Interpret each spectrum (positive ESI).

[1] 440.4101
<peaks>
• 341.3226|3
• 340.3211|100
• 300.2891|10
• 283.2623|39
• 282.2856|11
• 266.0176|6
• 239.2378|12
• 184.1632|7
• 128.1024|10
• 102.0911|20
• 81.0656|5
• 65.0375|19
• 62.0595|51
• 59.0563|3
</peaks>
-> C27H54NO3+; most likely C27H53NO3 as [M+H]+. No structure assigned. Confidence 0.94. Observed at 29.5 min.
Possible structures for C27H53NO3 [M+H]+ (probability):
- CCCCCCCCCCCCCCCC(=O)OCCN1C(C)(C)CC(O)CC1(C)C (in silico) (0.20)
- other (0.80)
Peak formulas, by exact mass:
- m/z 340.3211 C21H42NO2+
- m/z 300.2891 C18H38NO2+
- m/z 283.2623 C18H35O2+
- m/z 239.2378 C16H31O+
- m/z 102.0911 C5H12NO+
- m/z 65.0375 C5H5+
- m/z 62.0595 C2H8NO+

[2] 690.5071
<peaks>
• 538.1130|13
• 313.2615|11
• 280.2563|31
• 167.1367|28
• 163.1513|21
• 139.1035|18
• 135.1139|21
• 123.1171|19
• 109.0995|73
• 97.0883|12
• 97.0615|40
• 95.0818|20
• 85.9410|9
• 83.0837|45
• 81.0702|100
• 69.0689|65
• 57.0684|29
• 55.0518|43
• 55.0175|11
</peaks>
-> C37H73NO8P+; most likely C37H72NO8P as [M+H]+. No structure assigned. Confidence 1.00. Observed at 33.7 min.
Peak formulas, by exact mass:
- m/z 123.1171 C9H15+
- m/z 109.0995 C8H13+
- m/z 81.0702 C6H9+
- m/z 69.0689 C5H9+
- m/z 57.0684 C4H9+
- m/z 55.0175 C3H3O+

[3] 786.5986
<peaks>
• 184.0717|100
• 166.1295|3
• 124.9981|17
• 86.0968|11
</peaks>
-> Ion formula C44H85NO8P+; adduct and structure open. Class: Glycerophospholipids. Confidence 1.00. Observed at 33.8 min.
Peak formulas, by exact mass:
- m/z 184.0717 C5H15NO4P+
- m/z 124.9981 C2H6O4P+
- m/z 86.0968 C5H12N+

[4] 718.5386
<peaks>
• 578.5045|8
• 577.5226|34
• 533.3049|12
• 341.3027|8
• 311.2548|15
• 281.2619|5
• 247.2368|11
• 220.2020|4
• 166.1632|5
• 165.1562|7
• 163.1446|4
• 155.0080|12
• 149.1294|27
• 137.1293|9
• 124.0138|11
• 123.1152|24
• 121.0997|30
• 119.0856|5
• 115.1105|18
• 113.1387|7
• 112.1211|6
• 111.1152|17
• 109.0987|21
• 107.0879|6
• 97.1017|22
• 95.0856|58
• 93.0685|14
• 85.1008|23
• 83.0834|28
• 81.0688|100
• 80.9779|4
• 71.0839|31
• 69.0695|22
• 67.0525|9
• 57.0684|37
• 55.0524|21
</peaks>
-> Lipid: PE 34:1 (C39H76NO8P, [M+H]+). Sum composition; the individual chains are not resolved. Observed at 33.9 min.
Peak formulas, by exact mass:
- m/z 577.5226 C37H69O4+
- m/z 341.3027 C21H41O3+
- m/z 311.2548 C19H35O3+
- m/z 123.1152 C9H15+
- m/z 121.0997 C9H13+
- m/z 119.0856 C9H11+
- m/z 115.1105 C7H15O+
- m/z 111.1152 C8H15+
- m/z 97.1017 C7H13+
- m/z 95.0856 C7H11+
- m/z 93.0685 C7H9+
- m/z 85.1008 C6H13+
- m/z 81.0688 C6H9+
- m/z 69.0695 C5H9+
- m/z 57.0684 C4H9+

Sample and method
Organism or sample type: Vibrio cholerae
Mass spectrometer: 6530A Q-TOF LC/MS
Run details: strain: O1 El Tor A1552 smooth variant; medium: Lysogeny Broth
Dataset: Vibrio cholerae in planktonic and biofilm growth modes exposed to Ag nanoparticles
MassIVE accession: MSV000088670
